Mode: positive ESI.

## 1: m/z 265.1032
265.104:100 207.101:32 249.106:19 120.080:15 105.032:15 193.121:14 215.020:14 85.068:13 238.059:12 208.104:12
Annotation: No annotation. Observed at 2.5 min.

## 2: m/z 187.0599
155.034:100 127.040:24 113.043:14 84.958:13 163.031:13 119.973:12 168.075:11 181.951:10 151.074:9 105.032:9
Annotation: The ion is C8H11O5+. (p = 0.93). Observed at 1.7 min.
Peaks:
m/z 155.034 C7H7O4+ loss of CH4O
m/z 127.040 C6H7O3+ loss of C2H4O2
Possible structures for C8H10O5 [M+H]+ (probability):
methyl 5-hydroxy-4,5-dimethyl-2-oxofuran-3-carboxylate, COC(=O)C1=C(C)C(C)(O)OC1=O: 0.08
5,6-dimethoxybenzene-1,2,4-triol, COc1c(O)cc(O)c(O)c1OC: 0.04
COC1COC=C(CC(=O)O)C1=O (in silico): 0.03
none of these: 0.85

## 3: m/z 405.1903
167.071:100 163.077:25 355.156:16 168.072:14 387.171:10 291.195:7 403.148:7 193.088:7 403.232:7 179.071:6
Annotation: The ion is C22H29O7+. (p = 0.96). Observed at 2.9 min.
Peaks:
m/z 291.195 C18H27O3+ loss of C4H2O4
m/z 167.071 C9H11O3+
Possible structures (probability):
5,5'-Dimethoxysecoisolariciresinol, COc1cc(CC(CO)C(CO)Cc2cc(OC)c(O)c(OC)c2)cc(OC)c1O as [M+H-H2O]+: 0.14
COc1cc(CCC(=O)c2c(O)cc(O)c(CCC(C)C)c2O)cc(OC)c1O as [M+H]+: 0.04
none of these: 0.82

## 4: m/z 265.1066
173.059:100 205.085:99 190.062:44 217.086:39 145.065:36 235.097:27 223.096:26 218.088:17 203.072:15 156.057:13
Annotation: The ion is C14H17O5+. (p = 1.00). Observed at 2.9 min.
Peaks:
m/z 235.097 C13H15O4+ loss of CH2O
m/z 223.096 C12H15O4+ loss of C2H2O
m/z 217.086 C13H13O3+ loss of CH4O2
m/z 205.085 C12H13O3+ loss of C2H4O2
m/z 190.062 C11H10O3+•
m/z 173.059 C11H9O2+ loss of C3H8O3
m/z 156.057 C11H8O+•
m/z 145.065 C10H9O+ loss of C4H8O4
Possible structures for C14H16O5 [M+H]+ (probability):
COC(=O)C=CC=Cc1cc(OC)c(O)c(OC)c1: 0.13
none of these: 0.87

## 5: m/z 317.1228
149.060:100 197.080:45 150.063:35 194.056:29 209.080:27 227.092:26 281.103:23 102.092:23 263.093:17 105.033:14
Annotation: The ion is C14H21O8+. Possibly formed in the source. (p = 0.98). Observed at 2.0 min.
Peaks:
m/z 281.103 C14H17O6+ loss of 2 H2O
m/z 227.092 C11H15O5+ loss of C3H6O3
m/z 209.080 C11H13O4+ loss of C3H8O4
m/z 197.080 C10H13O4+ loss of C4H8O4
m/z 194.056 C10H10O4+•
m/z 149.060 C9H9O2+ loss of C5H12O6
m/z 105.033 C7H5O+

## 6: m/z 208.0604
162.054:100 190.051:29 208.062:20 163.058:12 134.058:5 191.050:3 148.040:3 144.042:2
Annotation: Ion C10H10NO4+, likely [M+H]+ of C10H9NO4; structure open. (p = 0.98). Observed at 1.6 min.
Peaks:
m/z 208.062 C10H10NO4+ (precursor)
m/z 190.051 C10H8NO3+ loss of H2O
m/z 162.054 C9H8NO2+ loss of CH2O2
Possible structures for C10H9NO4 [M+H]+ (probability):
2-(6-hydroxy-2-oxo-1,3-dihydroindol-3-yl)acetic acid, O=C(O)CC1C(=O)Nc2cc(O)ccc21: 0.08
2-(7-hydroxy-2-oxo-1,3-dihydroindol-3-yl)acetic acid, O=C(O)CC1C(=O)Nc2c(O)cccc21: 0.07
2-(5-hydroxy-2-oxo-1,3-dihydroindol-3-yl)acetic acid, O=C(O)CC1C(=O)Nc2ccc(O)cc21 (in silico): 0.05
none of these: 0.80

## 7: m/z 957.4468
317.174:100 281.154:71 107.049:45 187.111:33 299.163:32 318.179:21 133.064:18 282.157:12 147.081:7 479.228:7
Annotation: The ion is C50H69O18+. (p = 0.94). Observed at 3.0 min.
Peaks:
m/z 479.228 C25H35O9+
m/z 317.174 C19H25O4+
m/z 299.163 C19H23O3+
m/z 281.154 C19H21O2+
m/z 187.111 C13H15O+
m/z 147.081 C10H11O+
m/z 133.064 C9H9O+
m/z 107.049 C7H7O+
Possible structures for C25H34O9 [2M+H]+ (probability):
OCC1OC(OC(CCc2ccc(O)cc2)CC(O)CCc2ccc(O)cc2)C(O)C(O)C1O: 0.30
none of these: 0.70

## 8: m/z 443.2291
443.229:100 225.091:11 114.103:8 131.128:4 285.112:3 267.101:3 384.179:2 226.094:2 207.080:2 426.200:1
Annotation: Ion C23H31N4O5+, likely [M+H]+ of C23H30N4O5; structure open. (p = 0.90). Observed at 2.8 min.
Peaks:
m/z 443.229 C23H31N4O5+ (precursor)
m/z 426.200 C23H28N3O5+ loss of NH3
m/z 384.179 C22H26NO5+ loss of CH5N3
m/z 285.112 C17H17O4+ loss of C6H14N4O
m/z 267.101 C17H15O3+ loss of C6H16N4O2
m/z 225.091 C15H13O2+
m/z 207.080 C15H11O+
m/z 131.128 C5H15N4+
m/z 114.103 C5H12N3+

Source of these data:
Organism or sample type: Homo sapiens
MS platform: maXis
Preparation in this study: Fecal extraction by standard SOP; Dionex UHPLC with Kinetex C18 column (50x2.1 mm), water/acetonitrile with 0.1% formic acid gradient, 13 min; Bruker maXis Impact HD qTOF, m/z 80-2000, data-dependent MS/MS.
Material: feces
Dataset: Danone fermentation study
